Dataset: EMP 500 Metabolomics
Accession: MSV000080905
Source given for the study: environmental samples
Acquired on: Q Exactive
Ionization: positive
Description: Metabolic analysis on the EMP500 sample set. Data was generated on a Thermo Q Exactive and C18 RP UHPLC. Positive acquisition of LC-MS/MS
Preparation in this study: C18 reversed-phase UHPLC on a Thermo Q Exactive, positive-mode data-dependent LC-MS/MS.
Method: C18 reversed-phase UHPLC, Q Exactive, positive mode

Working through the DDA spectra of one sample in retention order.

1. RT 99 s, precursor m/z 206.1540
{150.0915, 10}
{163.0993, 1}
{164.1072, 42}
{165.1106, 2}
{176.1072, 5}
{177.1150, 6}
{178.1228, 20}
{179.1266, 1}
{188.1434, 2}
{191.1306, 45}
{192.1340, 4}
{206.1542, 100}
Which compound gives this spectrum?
Likely formula C13H19NO ([M+H]+, ion C13H20NO+).
Peak formulas, by exact mass: 150.0915 = C9H12NO+ loss of C4H8 | 164.1072 = C10H14NO+ loss of C3H6 | 176.1072 = C11H14NO+ loss of C2H6 | 178.1228 = C11H16NO+ loss of C2H4 | 188.1434 = C13H18N+ loss of H2O | 191.1306 = C12H17NO+• | 206.1542 = C13H20NO+ (precursor)

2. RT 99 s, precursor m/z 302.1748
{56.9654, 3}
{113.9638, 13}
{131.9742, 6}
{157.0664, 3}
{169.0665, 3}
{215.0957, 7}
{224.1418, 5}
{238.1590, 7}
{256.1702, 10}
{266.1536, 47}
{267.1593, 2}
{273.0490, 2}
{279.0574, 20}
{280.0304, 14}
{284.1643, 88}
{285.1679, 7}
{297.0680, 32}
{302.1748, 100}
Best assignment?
Likely formula C18H23NO3 ([M+H]+, ion C18H24NO3+).
Peak formulas, by exact mass: 238.1590 = C17H20N+ loss of CH2O2 + H2O | 256.1702 = C17H22NO+ loss of CH2O2 | 266.1536 = C18H20NO+ loss of 2 H2O | 284.1643 = C18H22NO2+ loss of H2O | 302.1748 = C18H24NO3+ (precursor)

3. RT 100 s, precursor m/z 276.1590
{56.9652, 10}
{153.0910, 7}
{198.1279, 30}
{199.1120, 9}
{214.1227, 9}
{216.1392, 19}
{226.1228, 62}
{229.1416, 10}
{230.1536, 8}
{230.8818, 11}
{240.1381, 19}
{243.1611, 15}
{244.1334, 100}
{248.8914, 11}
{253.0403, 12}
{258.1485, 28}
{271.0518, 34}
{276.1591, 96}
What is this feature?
Likely formula C16H21NO3 ([M+H]+, ion C16H22NO3+).
Peak formulas, by exact mass: 153.0910 = C9H13O2+ | 198.1279 = C14H16N+ loss of C2H6O3 | 199.1120 = C14H15O+ loss of C2H7NO2 | 214.1227 = C14H16NO+ loss of C2H6O2 | 216.1392 = C14H18NO+ loss of C2H4O2 | 226.1228 = C15H16NO+ loss of CH6O2 | 230.1536 = C15H20NO+ loss of CH2O2 | 240.1381 = C16H18NO+ loss of 2 H2O | 244.1334 = C15H18NO2+ loss of CH4O | 258.1485 = C16H20NO2+ loss of H2O | 276.1591 = C16H22NO3+ (precursor)

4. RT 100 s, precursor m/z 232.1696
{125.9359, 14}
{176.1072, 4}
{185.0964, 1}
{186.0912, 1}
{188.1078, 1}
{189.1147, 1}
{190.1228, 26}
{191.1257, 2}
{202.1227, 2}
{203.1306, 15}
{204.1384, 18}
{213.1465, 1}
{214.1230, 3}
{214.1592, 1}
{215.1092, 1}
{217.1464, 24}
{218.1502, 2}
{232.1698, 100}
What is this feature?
Likely formula C15H21NO ([M+H]+, ion C15H22NO+).
Peak formulas, by exact mass: 176.1072 = C11H14NO+ loss of C4H8 | 190.1228 = C12H16NO+ loss of C3H6 | 202.1227 = C13H16NO+ loss of C2H6 | 203.1306 = C13H17NO+• | 204.1384 = C13H18NO+ loss of C2H4 | 217.1464 = C14H19NO+• | 232.1698 = C15H22NO+ (precursor)

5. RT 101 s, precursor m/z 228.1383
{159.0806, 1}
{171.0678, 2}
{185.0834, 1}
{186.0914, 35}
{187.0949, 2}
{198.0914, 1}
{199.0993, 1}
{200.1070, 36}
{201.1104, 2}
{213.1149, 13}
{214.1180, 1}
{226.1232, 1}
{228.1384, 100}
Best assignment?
The ion is C15H18NO+.
Peak formulas, by exact mass: 186.0914 = C12H12NO+ loss of C3H6 | 200.1070 = C13H14NO+ loss of C2H4 | 213.1149 = C14H15NO+• | 228.1384 = C15H18NO+ (precursor)

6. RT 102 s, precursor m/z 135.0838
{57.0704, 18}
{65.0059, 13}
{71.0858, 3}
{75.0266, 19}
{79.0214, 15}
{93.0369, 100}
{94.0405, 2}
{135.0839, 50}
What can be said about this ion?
Likely formula C6H14OS ([M+H]+, ion C6H15OS+).
Peak formulas, by exact mass: 57.0704 = C4H9+ loss of C2H6OS | 65.0059 = CH5OS+ loss of C5H10 | 75.0266 = C3H7S+ loss of C3H8O | 79.0214 = C2H7OS+ loss of C4H8 | 93.0369 = C3H9OS+ loss of C3H6 | 135.0839 = C6H15OS+ (precursor)

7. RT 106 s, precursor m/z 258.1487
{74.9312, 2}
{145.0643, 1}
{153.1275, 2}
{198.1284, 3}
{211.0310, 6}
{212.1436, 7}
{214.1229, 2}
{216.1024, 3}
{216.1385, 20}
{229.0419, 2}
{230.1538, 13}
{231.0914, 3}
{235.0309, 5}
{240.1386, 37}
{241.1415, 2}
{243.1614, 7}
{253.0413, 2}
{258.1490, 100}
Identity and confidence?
The ion is C16H20NO2+.
Peak formulas, by exact mass: 153.1275 = C10H17O+ | 198.1284 = C14H16N+ loss of C2H4O2 | 212.1436 = C15H18N+ loss of CH2O2 | 214.1229 = C14H16NO+ loss of C2H4O | 216.1024 = C13H14NO2+ loss of C3H6 | 216.1385 = C14H18NO+ loss of C2H2O | 230.1538 = C15H20NO+ loss of CO | 240.1386 = C16H18NO+ loss of H2O | 258.1490 = C16H20NO2+ (precursor)

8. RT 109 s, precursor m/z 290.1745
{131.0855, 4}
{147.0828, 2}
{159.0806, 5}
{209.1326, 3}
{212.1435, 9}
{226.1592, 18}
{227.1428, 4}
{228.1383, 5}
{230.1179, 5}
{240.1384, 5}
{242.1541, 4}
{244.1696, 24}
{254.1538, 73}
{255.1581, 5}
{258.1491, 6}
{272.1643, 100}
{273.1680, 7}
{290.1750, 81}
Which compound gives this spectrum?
The ion is C17H24NO3+.
Peak formulas, by exact mass: 159.0806 = C11H11O+ | 212.1435 = C15H18N+ loss of C2H6O3 | 226.1592 = C16H20N+ loss of CH2O2 + H2O | 227.1428 = C16H19O+ loss of CH5NO2 | 228.1383 = C15H18NO+ loss of C2H6O2 | 230.1179 = C14H16NO2+ loss of C3H8O | 240.1384 = C16H18NO+ loss of CH6O2 | 244.1696 = C16H22NO+ loss of CH2O2 | 254.1538 = C17H20NO+ loss of 2 H2O | 258.1491 = C16H20NO2+ loss of CH4O | 272.1643 = C17H22NO2+ loss of H2O | 290.1750 = C17H24NO3+ (precursor)
